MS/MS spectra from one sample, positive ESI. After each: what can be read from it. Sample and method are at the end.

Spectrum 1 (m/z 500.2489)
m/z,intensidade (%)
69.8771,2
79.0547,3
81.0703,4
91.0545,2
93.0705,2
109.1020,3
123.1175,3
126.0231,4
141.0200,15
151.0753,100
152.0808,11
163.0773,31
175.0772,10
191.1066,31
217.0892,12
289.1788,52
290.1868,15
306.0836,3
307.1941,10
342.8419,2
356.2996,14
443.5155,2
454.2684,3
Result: C24H38NO10+; most likely C24H34O10 as [M+NH4]+. No structure assigned. Estimated probability 0.96. Retention time: 216 s.
Peak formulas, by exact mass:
  81.0703 = C6H9+
  151.0753 = C9H11O2+
  191.1066 = C12H15O2+
  217.0892 = C16H11N+•
  289.1788 = C18H25O3+
  290.1868 = C18H26O3+•
  307.1941 = C21H25NO+•

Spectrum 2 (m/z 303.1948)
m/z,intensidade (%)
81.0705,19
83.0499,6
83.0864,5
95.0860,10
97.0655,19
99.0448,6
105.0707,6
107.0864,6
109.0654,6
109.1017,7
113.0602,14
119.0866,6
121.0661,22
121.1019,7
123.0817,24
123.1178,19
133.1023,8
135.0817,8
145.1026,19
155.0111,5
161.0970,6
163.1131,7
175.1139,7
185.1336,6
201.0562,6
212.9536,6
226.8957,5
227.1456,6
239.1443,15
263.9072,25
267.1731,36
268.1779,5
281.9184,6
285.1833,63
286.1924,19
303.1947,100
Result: Ion formula C19H27O3+; adduct and structure open. Estimated probability 0.99. Retention time: 218 s.
Peak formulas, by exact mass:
  81.0705 = C6H9+
  83.0499 = C5H7O+
  83.0864 = C6H11+
  95.0860 = C7H11+
  97.0655 = C6H9O+
  99.0448 = C5H7O2+
  105.0707 = C8H9+ loss of C11H18O3
  107.0864 = C8H11+ loss of C11H16O3
  109.0654 = C7H9O+ loss of C12H18O2
  109.1017 = C8H13+ loss of C11H14O3
  113.0602 = C6H9O2+ loss of C13H18O
  121.1019 = C9H13+ loss of C10H14O3
  239.1443 = C17H19O+ loss of C2H8O2
  267.1731 = C19H23O+ loss of 2 H2O
  285.1833 = C19H25O2+ loss of H2O
  286.1924 = C19H26O2+•
  303.1947 = C19H27O3+ (precursor)
Ranked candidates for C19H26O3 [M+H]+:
  9alpha-hydroxy-androst-4-ene-3,17-dione, CC12CCC3(O)C(CCC4=CC(=O)CCC43C)C1CCC2=O (0.10)
  4-Androsten-11beta-ol-3,17-dione, CC12CC(O)C3C(CCC4=CC(=O)CCC43C)C1CCC2=O (0.09)
  CC1C2=CC(=O)CCC(C)(O2)C2CCC3(C)C(=O)CCC3C12 (0.06)
  CC12CCC(=O)C=C1CCC1C2CCC2(C)C(=O)CCC12O (0.05)
  CC1C(=O)C2(C)CC(O)C3C(CCC4=CC(=O)CCC43C)C12 (0.05)
  none of these (0.65)

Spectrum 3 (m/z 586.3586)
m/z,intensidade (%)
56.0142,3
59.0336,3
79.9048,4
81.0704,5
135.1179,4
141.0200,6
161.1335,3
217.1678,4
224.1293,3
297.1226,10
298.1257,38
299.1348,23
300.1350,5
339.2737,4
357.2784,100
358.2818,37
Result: C30H52NO10+; most likely C30H48O10 as [M+NH4]+. No structure assigned. Class: Steroids and steroid derivatives. Estimated probability 0.95. Retention time: 256 s.
Peak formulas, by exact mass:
  81.0704 = C6H9+
  299.1348 = C11H23O9+
  357.2784 = C24H37O2+
Ranked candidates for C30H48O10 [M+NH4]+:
  chenodeoxycholoyl-24-O-(beta-glucuronate), CC(CCC(=O)OC1OC(C(=O)O)C(O)C(O)C1O)C1CCC2C3C(O)CC4CC(O)CCC4(C)C3CCC12C (0.21)
  hyodeoxycholate 6-O-(beta-glucuronate), CC(CCC(=O)O)C1CCC2C3CC(OC4OC(C(=O)O)C(O)C(O)C4O)C4CC(O)CCC4(C)C3CCC12C (0.09)
  deoxycholic acid 3-glucuronide, CC(CCC(=O)O)C1CCC2C3CCC4CC(OC5OC(C(=O)O)C(O)C(O)C5O)CCC4(C)C3CC(O)C12C (0.07)
  deoxycholoyl-24-O-(beta-glucuronate), CC(CCC(=O)OC1OC(C(=O)O)C(O)C(O)C1O)C1CCC2C3CCC4CC(O)CCC4(C)C3CC(O)C12C (0.06)
  CC(CCC(=O)O)C1CCC2C3C(O)CC4CC(OC5OC(C(=O)O)C(O)C(O)C5O)CCC4(C)C3CCC12C (0.05)
  none of these (0.52)

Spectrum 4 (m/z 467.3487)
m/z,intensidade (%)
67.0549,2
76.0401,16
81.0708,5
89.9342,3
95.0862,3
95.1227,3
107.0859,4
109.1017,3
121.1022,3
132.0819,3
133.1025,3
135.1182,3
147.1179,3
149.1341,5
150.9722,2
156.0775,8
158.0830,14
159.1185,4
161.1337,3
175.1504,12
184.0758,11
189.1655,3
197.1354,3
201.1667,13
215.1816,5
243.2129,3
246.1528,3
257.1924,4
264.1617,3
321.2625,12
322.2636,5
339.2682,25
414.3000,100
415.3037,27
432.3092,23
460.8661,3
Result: [M+NH4]+ of C26H43NO5. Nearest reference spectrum Glycoursodeoxycholic acid, CC(CCC(=O)NCC(=O)O)C1CCC2C3C(O)CC4CC(O)CCC4(C)C3CCC12C; the fit is partial, so an isomer is as likely. Belongs to Lipids and lipid-like molecules > Steroids and steroid derivatives. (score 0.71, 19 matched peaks). Retention time: 262 s.
Peak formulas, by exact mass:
  76.0401 = C2H6NO2+
  81.0708 = C6H9+
  109.1017 = C8H13+
  158.0830 = C10H10N2+•
  321.2625 = C17H37O5+ loss of C9H10N2
  339.2682 = C24H35O+ loss of C2H12N2O4
  414.3000 = C26H40NO3+ loss of 2 H2O + NH3
  432.3092 = C26H42NO4+ loss of H2O + NH3

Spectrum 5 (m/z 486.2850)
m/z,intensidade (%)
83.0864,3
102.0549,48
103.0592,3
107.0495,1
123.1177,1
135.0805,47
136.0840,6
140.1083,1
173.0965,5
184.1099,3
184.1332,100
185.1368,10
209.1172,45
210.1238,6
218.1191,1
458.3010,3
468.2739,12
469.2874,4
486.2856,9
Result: Best ion formula, uncertain: C28H40NO6+. Estimated probability 0.62. Retention time: 266 s.
Peak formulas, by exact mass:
  102.0549 = C4H8NO2+
  135.0805 = C9H11O+
  173.0965 = C12H13O+
  184.1332 = C10H18NO2+
  209.1172 = C12H17O3+
  468.2739 = C28H38NO5+ loss of H2O
  486.2856 = C28H40NO6+ (precursor)

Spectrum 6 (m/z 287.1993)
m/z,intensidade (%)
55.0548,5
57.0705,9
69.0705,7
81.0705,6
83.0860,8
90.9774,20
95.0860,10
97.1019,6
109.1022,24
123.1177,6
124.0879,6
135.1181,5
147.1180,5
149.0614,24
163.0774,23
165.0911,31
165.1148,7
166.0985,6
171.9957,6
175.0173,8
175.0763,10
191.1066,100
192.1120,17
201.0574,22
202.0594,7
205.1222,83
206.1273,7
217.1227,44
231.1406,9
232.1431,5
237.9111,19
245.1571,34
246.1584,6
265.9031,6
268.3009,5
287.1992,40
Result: Ion formula C19H27O2+; adduct and structure open. Estimated probability 0.99. Retention time: 270 s.
Peak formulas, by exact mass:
  55.0548 = C4H7+
  57.0705 = C4H9+
  69.0705 = C5H9+
  81.0705 = C6H9+
  83.0860 = C6H11+
  95.0860 = C7H11+ loss of C12H16O2
  97.1019 = C7H13+ loss of C12H14O2
  123.1177 = C9H15+ loss of C10H12O2
  165.0911 = C10H13O2+ loss of C9H14
  175.0763 = C11H11O2+ loss of C8H16
  191.1066 = C12H15O2+ loss of C7H12
  205.1222 = C13H17O2+ loss of C6H10
  217.1227 = C14H17O2+ loss of C5H10
  287.1992 = C19H27O2+ (precursor)

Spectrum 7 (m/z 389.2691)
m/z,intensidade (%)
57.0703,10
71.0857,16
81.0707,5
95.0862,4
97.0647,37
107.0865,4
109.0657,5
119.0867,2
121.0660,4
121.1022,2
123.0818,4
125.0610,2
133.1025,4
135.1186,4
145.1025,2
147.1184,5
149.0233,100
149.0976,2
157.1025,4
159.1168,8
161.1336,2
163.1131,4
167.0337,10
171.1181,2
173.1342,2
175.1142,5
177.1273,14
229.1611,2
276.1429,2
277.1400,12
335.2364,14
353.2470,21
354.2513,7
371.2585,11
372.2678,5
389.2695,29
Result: Ion formula C24H37O4+; adduct and structure open. Estimated probability 0.99. Retention time: 271 s.
Peak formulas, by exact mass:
  57.0703 = C4H9+
  71.0857 = C5H11+
  81.0707 = C6H9+
  95.0862 = C7H11+
  97.0647 = C6H9O+
  109.0657 = C7H9O+
  149.0233 = C8H5O3+
  159.1168 = C12H15+
  167.0337 = C8H7O4+
  177.1273 = C12H17O+
  335.2364 = C24H31O+ loss of 3 H2O
  353.2470 = C24H33O2+ loss of 2 H2O
  371.2585 = C24H35O3+ loss of H2O
  389.2695 = C24H37O4+ (precursor)

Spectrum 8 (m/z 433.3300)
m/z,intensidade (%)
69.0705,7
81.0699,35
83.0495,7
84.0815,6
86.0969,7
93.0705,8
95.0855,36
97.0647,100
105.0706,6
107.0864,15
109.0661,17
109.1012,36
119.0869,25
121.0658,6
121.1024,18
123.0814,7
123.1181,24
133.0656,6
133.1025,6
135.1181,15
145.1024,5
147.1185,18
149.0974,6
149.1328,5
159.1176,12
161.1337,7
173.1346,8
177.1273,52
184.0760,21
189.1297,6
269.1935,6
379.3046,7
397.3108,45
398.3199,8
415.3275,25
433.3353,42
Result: Ion formula C27H45O4+; adduct and structure open. Class: Steroids and steroid derivatives. Estimated probability 0.99. Retention time: 276 s.
Peak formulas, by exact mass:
  69.0705 = C5H9+
  81.0699 = C6H9+
  83.0495 = C5H7O+
  93.0705 = C7H9+
  95.0855 = C7H11+
  97.0647 = C6H9O+
  105.0706 = C8H9+
  107.0864 = C8H11+
  109.1012 = C8H13+
  123.0814 = C8H11O+
  133.0656 = C9H9O+
  149.1328 = C11H17+
  159.1176 = C12H15+
  177.1273 = C12H17O+
  397.3108 = C27H41O2+ loss of 2 H2O
  433.3353 = C27H45O4+ (precursor)

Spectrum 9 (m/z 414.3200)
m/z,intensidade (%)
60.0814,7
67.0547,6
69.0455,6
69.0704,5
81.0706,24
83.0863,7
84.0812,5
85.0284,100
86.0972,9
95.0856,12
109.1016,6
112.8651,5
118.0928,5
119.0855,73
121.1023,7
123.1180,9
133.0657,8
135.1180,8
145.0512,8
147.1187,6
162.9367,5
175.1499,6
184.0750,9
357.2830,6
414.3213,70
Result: [M+H]+ of CAR 16:1;O, C23H43NO5 (rule-based lipid annotation). Only the carbons, unsaturation and extra oxygens of the chain are known. Retention time: 278 s.
Peak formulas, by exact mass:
  60.0814 = C3H10N+
  67.0547 = C5H7+
  69.0704 = C5H9+
  81.0706 = C6H9+
  83.0863 = C6H11+
  84.0812 = C5H10N+
  85.0284 = C4H5O2+
  86.0972 = C5H12N+
  95.0856 = C7H11+
  109.1016 = C8H13+
  119.0855 = C9H11+
  133.0657 = C9H9O+
  414.3213 = C23H44NO5+ (precursor)

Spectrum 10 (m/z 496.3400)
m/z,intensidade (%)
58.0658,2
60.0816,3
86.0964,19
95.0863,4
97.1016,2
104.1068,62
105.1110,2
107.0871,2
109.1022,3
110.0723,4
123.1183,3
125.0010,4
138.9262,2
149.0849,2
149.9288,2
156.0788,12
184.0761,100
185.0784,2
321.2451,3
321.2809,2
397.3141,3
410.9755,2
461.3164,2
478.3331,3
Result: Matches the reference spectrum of LPC 16:0: C24H51NO7P, ion [M]+. Compound class: lysophosphatidylcholine. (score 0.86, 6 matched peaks). Retention time: 281 s.
Peak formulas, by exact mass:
  60.0816 = C3H10N+
  86.0964 = C5H12N+
  104.1068 = C5H14NO+
  184.0761 = C12H10NO+

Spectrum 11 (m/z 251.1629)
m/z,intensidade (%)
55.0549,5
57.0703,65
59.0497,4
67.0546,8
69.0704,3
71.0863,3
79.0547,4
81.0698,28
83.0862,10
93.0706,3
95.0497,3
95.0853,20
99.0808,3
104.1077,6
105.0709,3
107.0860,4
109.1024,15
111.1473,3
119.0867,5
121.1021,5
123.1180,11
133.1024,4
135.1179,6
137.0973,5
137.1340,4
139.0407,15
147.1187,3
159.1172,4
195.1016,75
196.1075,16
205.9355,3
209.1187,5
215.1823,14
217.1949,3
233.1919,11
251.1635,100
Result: C15H23O3+; most likely C15H22O3 as [M+H]+. No structure assigned. Estimated probability 0.97. Retention time: 290 s.
Peak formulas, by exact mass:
  55.0549 = C4H7+ loss of C11H16O3
  57.0703 = C4H9+ loss of C11H14O3
  59.0497 = C3H7O+ loss of C12H16O2
  67.0546 = C5H7+ loss of C10H16O3
  69.0704 = C5H9+ loss of C10H14O3
  79.0547 = C6H7+ loss of C9H16O3
  81.0698 = C6H9+ loss of C9H14O3
  83.0862 = C6H11+ loss of C9H12O3
  93.0706 = C7H9+ loss of C8H14O3
  95.0497 = C6H7O+ loss of C9H16O2
  95.0853 = C7H11+ loss of C8H12O3
  107.0860 = C8H11+ loss of C7H12O3
  121.1021 = C9H13+ loss of C6H10O3
  159.1172 = C12H15+ loss of C3H8O3
  195.1016 = C11H15O3+ loss of C4H8
  251.1635 = C15H23O3+ (precursor)
Ranked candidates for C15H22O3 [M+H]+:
  3,5-Di-Tert-Butyl-4-Hydroxybenzoic Acid, CC(C)(C)c1cc(C(=O)O)cc(C(C)(C)C)c1O (0.15)
  none of these (0.85)

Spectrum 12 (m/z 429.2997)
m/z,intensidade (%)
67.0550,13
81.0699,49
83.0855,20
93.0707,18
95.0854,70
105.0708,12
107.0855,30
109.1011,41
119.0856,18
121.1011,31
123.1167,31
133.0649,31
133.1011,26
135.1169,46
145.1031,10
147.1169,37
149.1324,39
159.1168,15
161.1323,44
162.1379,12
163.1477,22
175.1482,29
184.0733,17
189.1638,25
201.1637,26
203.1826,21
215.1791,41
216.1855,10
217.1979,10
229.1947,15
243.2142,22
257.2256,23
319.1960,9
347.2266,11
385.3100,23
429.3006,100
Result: Ion formula C27H41O4+; adduct and structure open. Class: Steroids and steroid derivatives. Estimated probability 0.98. Retention time: 292 s.
Peak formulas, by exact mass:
  67.0550 = C5H7+
  81.0699 = C6H9+
  83.0855 = C6H11+
  93.0707 = C7H9+
  95.0854 = C7H11+
  107.0855 = C8H11+
  109.1011 = C8H13+
  119.0856 = C9H11+
  121.1011 = C9H13+
  123.1167 = C9H15+
  133.0649 = C9H9O+
  133.1011 = C10H13+
  135.1169 = C10H15+
  147.1169 = C11H15+
  149.1324 = C11H17+
  159.1168 = C12H15+
  161.1323 = C12H17+
  163.1477 = C12H19+
  175.1482 = C13H19+
  184.0733 = C9H12O4+•
  189.1638 = C14H21+
  201.1637 = C15H21+
  215.1791 = C16H23+
  229.1947 = C17H25+
  257.2256 = C19H29+ loss of C8H12O4
  385.3100 = C26H41O2+ loss of CO2
  429.3006 = C27H41O4+ (precursor)

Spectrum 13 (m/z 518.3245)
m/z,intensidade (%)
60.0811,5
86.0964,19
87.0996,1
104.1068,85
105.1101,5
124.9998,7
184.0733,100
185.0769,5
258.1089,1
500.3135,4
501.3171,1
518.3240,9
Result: lysophosphatidylcholine; LPC 18:3; C26H48NO7P; [M+H]+. Retention time: 293 s.
Peak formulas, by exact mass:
  60.0811 = C3H10N+
  86.0964 = C5H12N+
  104.1068 = C5H14NO+
  124.9998 = C2H6O4P+
  184.0733 = C5H15NO4P+
  518.3240 = C26H49NO7P+ (precursor)

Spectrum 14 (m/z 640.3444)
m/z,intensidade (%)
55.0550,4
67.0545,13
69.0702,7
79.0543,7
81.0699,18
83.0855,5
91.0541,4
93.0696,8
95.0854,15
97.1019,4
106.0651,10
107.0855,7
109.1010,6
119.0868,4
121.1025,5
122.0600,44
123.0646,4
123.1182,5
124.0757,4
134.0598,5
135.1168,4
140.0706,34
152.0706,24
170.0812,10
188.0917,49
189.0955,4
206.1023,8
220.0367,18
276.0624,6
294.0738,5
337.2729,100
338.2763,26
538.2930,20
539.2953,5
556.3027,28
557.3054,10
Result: C29H55NO12P+; most likely C29H54NO12P as [M+H]+. No structure assigned. Estimated probability 0.91. Retention time: 297 s.
Peak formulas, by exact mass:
  67.0545 = C5H7+
  69.0702 = C5H9+
  79.0543 = C6H7+
  81.0699 = C6H9+
  83.0855 = C6H11+
  91.0541 = C7H7+
  93.0696 = C7H9+
  95.0854 = C7H11+
  97.1019 = C7H13+
  106.0651 = C7H8N+
  107.0855 = C8H11+
  109.1010 = C8H13+
  122.0600 = C7H8NO+
  124.0757 = C7H10NO+
  134.0598 = C8H8NO+
  135.1168 = C10H15+
  140.0706 = C7H10NO2+
  152.0706 = C8H10NO2+
  170.0812 = C8H12NO3+
  188.0917 = C8H14NO4+
  206.1023 = C8H16NO5+
  220.0367 = C7H11NO5P+
  276.0624 = C10H15NO6P+
  294.0738 = C10H17NO7P+
  337.2729 = C21H37O3+
  538.2930 = C28H45NO7P+ loss of CH10O5
  556.3027 = C28H47NO8P+ loss of CH8O4
Ranked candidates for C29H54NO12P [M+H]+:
  CCCCCC=CCC=CCCCCCCCC(=O)OCC(O)COP(=O)(O)OCCNCC1(O)OCC(O)C(O)C1O (0.39)
  CCCCCC=CCC=CCCCCCCCC(=O)OC(CO)COP(=O)(O)OCCNCC1(O)OCC(O)C(O)C1O (0.27)
  Hexosyl LPE 18:2, CCCCCC=CCC=CCCCCCCCC(=O)OC(CO)COP(=O)(O)OCCNC1OC(CO)C(O)C(O)C1O (0.06)
  none of these (0.28)

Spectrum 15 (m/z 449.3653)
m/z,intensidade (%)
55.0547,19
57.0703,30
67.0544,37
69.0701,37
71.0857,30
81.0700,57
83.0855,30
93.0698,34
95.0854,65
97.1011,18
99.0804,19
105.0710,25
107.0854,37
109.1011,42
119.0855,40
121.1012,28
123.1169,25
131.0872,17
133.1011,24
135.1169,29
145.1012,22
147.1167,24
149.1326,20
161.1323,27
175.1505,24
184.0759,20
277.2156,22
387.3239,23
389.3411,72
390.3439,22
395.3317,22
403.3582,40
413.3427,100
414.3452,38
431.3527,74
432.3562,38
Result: Ion formula C28H49O4+; adduct and structure open. Estimated probability 1.00. Retention time: 324 s.
Peak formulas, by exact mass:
  55.0547 = C4H7+
  57.0703 = C4H9+
  67.0544 = C5H7+
  69.0701 = C5H9+
  71.0857 = C5H11+
  81.0700 = C6H9+
  83.0855 = C6H11+
  93.0698 = C7H9+
  95.0854 = C7H11+
  97.1011 = C7H13+
  99.0804 = C6H11O+
  107.0854 = C8H11+
  109.1011 = C8H13+
  119.0855 = C9H11+
  121.1012 = C9H13+
  123.1169 = C9H15+
  133.1011 = C10H13+
  135.1169 = C10H15+
  145.1012 = C11H13+
  147.1167 = C11H15+
  149.1326 = C11H17+
  161.1323 = C12H17+
  277.2156 = C18H29O2+ loss of C10H20O2
  387.3239 = C26H43O2+ loss of C2H6O2
  389.3411 = C26H45O2+ loss of C2H4O2
  395.3317 = C28H43O+ loss of 3 H2O
  403.3582 = C27H47O2+ loss of CH2O2
  413.3427 = C28H45O2+ loss of 2 H2O
  431.3527 = C28H47O3+ loss of H2O

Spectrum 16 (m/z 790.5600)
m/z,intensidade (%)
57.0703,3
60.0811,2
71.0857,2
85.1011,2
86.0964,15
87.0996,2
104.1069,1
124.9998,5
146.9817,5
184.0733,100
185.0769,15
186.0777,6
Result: C42H81NO10P+; most likely C42H80NO10P as [M+H]+. No structure assigned. Class: Glycerophospholipids. Estimated probability 0.93. Retention time: 332 s.
Peak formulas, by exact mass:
  86.0964 = C5H12N+
  124.9998 = C2H6O4P+
  184.0733 = C5H15NO4P+

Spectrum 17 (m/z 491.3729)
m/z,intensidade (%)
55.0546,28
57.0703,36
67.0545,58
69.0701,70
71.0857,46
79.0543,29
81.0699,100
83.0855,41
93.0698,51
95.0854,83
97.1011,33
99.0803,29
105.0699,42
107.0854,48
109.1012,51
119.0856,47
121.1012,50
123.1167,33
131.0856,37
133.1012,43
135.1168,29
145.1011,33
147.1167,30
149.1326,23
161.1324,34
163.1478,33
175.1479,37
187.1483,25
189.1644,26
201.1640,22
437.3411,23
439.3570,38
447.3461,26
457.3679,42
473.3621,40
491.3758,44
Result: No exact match. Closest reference: Panaxatriol, CC1(C)CCCC(C)(C2CCC3(C)C2C(O)CC2C4(C)CCC(O)C(C)(C)C4C(O)CC23C)O1 ([M+H-H2O]+ 459.3833), shifted by +31.9898 (+O2). That gives C30H51O5+. Probably two more oxygens; the site is not known. The scaffold is a hypothesis. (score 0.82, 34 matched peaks). Retention time: 333 s.
Peak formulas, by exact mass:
  57.0703 = C4H9+
  67.0545 = C5H7+
  69.0701 = C5H9+
  79.0543 = C6H7+
  81.0699 = C6H9+
  83.0855 = C6H11+
  93.0698 = C7H9+
  95.0854 = C7H11+
  99.0803 = C6H11O+
  105.0699 = C8H9+
  107.0854 = C8H11+
  109.1012 = C8H13+
  119.0856 = C9H11+
  121.1012 = C9H13+
  123.1167 = C9H15+
  131.0856 = C10H11+
  133.1012 = C10H13+
  135.1168 = C10H15+
  145.1011 = C11H13+
  147.1167 = C11H15+
  149.1326 = C11H17+
  161.1324 = C12H17+
  163.1478 = C12H19+
  175.1479 = C13H19+
  187.1483 = C14H19+
  189.1644 = C14H21+
  201.1640 = C15H21+
  437.3411 = C30H45O2+ loss of 3 H2O
  473.3621 = C30H49O4+ loss of H2O
  491.3758 = C30H51O5+ (precursor)

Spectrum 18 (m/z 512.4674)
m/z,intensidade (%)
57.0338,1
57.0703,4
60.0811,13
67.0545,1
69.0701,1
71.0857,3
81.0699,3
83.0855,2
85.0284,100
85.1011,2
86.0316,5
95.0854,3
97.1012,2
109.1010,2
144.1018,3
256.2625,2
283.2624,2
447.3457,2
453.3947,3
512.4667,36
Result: CAR 24:0, C31H61NO4, [M+H]+; acylcarnitine by its class-specific fragments. Retention time: 340 s.
Peak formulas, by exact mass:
  57.0703 = C4H9+
  60.0811 = C3H10N+
  85.0284 = C4H5O2+
  512.4667 = C31H62NO4+ (precursor)

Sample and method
Species: Homo sapiens
Acquired on: Q Exactive
Preparation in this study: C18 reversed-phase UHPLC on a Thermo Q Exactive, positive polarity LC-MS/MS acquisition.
Method: C18 RP-UHPLC, positive mode, Q Exactive
Material: blood plasma
Project: ONR HumanStudy
Accession: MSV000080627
